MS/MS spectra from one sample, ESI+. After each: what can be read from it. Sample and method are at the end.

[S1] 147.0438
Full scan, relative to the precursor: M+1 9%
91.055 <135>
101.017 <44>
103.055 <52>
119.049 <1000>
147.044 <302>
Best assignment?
Ion formula C9H7O2+; adduct and structure open. Retention 338 s. Energy setting: 35.
Peaks:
- m/z 91.055 C7H7+ (loss of C2O2)
- m/z 103.055 C8H7+ (loss of CO2)
- m/z 119.049 C8H7O+ (loss of CO)
- m/z 147.044 precursor

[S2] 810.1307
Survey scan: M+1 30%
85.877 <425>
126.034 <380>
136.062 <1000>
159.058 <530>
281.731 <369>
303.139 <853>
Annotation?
Acetyl-CoA, CC(=O)SCCNC(=O)CCNC(=O)C(O)C(C)(C)COP(=O)(O)OP(=O)(O)OCC1OC(n2cnc3c(N)ncnc32)C(O)C1OP(=O)(O)O or a close isomer (C23H38N7O17P3S, [M+H]+). Class: Fatty Acyls. Retention 397 s. Energy setting: 35.
Structure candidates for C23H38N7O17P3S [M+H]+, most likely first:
- Acetyl-CoA, CC(=O)SCCNC(=O)CCNC(=O)C(O)C(C)(C)COP(=O)(O)OP(=O)(O)OCC1OC(n2cnc3c(N)ncnc32)C(O)C1OP(=O)(O)O: 0.45
- CC(=O)SCCNC(=O)CCNC(=O)C(O)C(C)(C)COP(=O)(O)OP(=O)(O)OCC1OC(n2cnc3c(N)ncnc32)C(OP(=O)(O)O)C1O: 0.04
- CC(C)(COP(=O)(O)OP(=O)(O)OCC1OC(n2cnc3c(N)ncnc32)C(O)C1OP(=O)(O)O)C(O)C(=O)NCCC(=O)NCCSCC=O: 0.03
- other: 0.48
Peaks:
- m/z 136.062 C5H6N5+

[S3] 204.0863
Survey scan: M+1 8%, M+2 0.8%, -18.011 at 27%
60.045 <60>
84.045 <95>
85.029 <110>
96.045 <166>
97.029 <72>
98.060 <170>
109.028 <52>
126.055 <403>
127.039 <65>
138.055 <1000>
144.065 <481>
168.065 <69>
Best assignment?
Ion formula C8H14NO5+; adduct and structure open. Retention 486 s. Energy setting: 35.
Peaks:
- m/z 60.045 C2H6NO+ (loss of C6H8O4)
- m/z 84.045 C4H6NO+ (loss of C4H8O4)
- m/z 85.029 C4H5O2+ (loss of C4H9NO3)
- m/z 96.045 C5H6NO+ (loss of C3H8O4)
- m/z 97.029 C5H5O2+ (loss of C3H9NO3)
- m/z 98.060 C5H8NO+ (loss of C3H6O4)
- m/z 109.028 C6H5O2+ (loss of C2H9NO3)
- m/z 126.055 C6H8NO2+ (loss of C2H6O3)
- m/z 127.039 C6H7O3+ (loss of C2H7NO2)
- m/z 138.055 C7H8NO2+ (loss of CH6O3)
- m/z 144.065 C6H10NO3+ (loss of C2H4O2)
- m/z 168.065 C8H10NO3+ (loss of 2 H2O)

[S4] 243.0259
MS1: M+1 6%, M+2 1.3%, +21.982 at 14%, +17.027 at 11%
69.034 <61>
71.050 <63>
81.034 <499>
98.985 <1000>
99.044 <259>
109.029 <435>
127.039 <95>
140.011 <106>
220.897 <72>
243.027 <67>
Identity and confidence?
Ion formula C6H12O8P+; adduct and structure open. Retention 535 s. Energy setting: 35.
Structure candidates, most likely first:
- Glucose 6-phosphate, O=P(O)(O)OCC1OC(O)C(O)C(O)C1O as [M+H-H2O]+: 0.30
- Inositol cyclic phosphate, O=P1(O)OC2C(O)C(O)C(O)C(O)C2O1 as [M+H]+: 0.05
- other: 0.65
Peaks:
- m/z 69.034 C4H5O+ (loss of C2H7O7P)
- m/z 71.050 C4H7O+ (loss of C2H5O7P)
- m/z 81.034 C5H5O+ (loss of CH7O7P)
- m/z 98.985 H4O4P+ (loss of C6H8O4)
- m/z 99.044 C5H7O2+ (loss of CH5O6P)
- m/z 109.029 C6H5O2+ (loss of H7O6P)
- m/z 127.039 C6H7O3+ (loss of H5O5P)
- m/z 140.011 C6H4O4+•
- m/z 243.027 precursor

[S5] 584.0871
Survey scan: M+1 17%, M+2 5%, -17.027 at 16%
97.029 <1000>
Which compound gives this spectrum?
Ion C15H28N3O17P2+, likely [M+NH4]+ of C15H24N2O17P2; structure open. Class: Pyrimidine nucleotides. Retention 545 s. Energy setting: 35.
Structure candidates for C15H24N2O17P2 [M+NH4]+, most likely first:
- Uridine diphosphate glucose, O=c1nc(O)ccn1C1OC(COP(=O)(O)OP(=O)(O)OC2OC(CO)C(O)C(O)C2O)C(O)C1O: 0.30
- other: 0.70
Peaks:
- m/z 97.029 C5H5O2+

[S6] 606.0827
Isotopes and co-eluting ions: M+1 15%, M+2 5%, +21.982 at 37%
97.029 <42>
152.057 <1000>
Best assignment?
Guanosine diphosphate mannose, Nc1nc2c(ncn2C2OC(COP(=O)(O)OP(=O)(O)OC3OC(CO)C(O)C(O)C3O)C(O)C2O)c(=O)[nH]1 or a close isomer (C16H25N5O16P2, [M+H]+). Retention 620 s. Energy setting: 35.
Structure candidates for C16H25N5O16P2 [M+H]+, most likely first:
- Guanosine diphosphate mannose, Nc1nc2c(ncn2C2OC(COP(=O)(O)OP(=O)(O)OC3OC(CO)C(O)C(O)C3O)C(O)C2O)c(=O)[nH]1: 0.44
- Nc1nc2c(ncn2C2OC(COP(=O)(O)OP(=O)(O)OCC3OC(O)C(O)C(O)C3O)C(O)C2O)c(=O)[nH]1: 0.08
- Nc1nc2c(ncn2C2OC(COP(=O)(OC(CO)C(O)C(O)C(O)C=O)OP(=O)(O)O)C(O)C2O)c(=O)[nH]1: 0.06
- Nc1[nH]c(=O)nc2c1ncn2C1OC(COP(=O)(O)OP(=O)(O)OC2OC(CO)C(O)C(O)C2O)C(O)C1O: 0.06
- Nc1nc2c(ncn2C2OC(COP(=O)(O)OP(=O)(O)OC3(CO)OC(CO)C(O)C3O)C(O)C2O)c(=O)[nH]1: 0.04
- other: 0.32
Peaks:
- m/z 97.029 C5H5O2+
- m/z 152.057 C5H6N5O+

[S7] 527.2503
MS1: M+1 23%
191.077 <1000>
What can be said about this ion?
Level 4: C33H35FN2OS | [M+H]+. Retention 779 s. Energy setting: 35.
Peaks:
- m/z 191.077 C11H13NS+•

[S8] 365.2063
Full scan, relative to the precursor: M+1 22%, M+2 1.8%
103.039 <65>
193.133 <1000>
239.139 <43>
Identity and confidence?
Formula only (level 4): C19H28N2O5, [M+H]+. Retention 1380 s. Energy setting: 35.
Peaks:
- m/z 103.039 C4H7O3+
- m/z 193.133 C11H17N2O+ (loss of C8H12O4)
- m/z 239.139 C12H19N2O3+ (loss of C7H10O2)

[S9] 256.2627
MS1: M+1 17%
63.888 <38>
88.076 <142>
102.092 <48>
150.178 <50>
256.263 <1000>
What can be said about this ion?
Ion formula C16H34NO+; adduct and structure open. Retention 1393 s. Energy setting: 35.
Structure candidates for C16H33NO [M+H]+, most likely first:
- Palmitamide, CCCCCCCCCCCCCCCC(N)=O: 0.32
- 4-Dodecylmorpholine, CCCCCCCCCCCCN1CCOCC1: 0.12
- other: 0.56
Peaks:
- m/z 88.076 C4H10NO+ (loss of C12H24)
- m/z 102.092 C5H12NO+ (loss of C11H22)
- m/z 256.263 precursor

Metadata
Source: Mus musculus
Mass spectrometer: Thermo Q Exactive Orbitrap
Sample metadata: genotype: wild type; method: HILIC, polarity switching, 13C-glucose tracing; material: placenta; chromatography: HILIC; SeQuant ZIC-HILIC (150 x 2.1mm,5um)
Study: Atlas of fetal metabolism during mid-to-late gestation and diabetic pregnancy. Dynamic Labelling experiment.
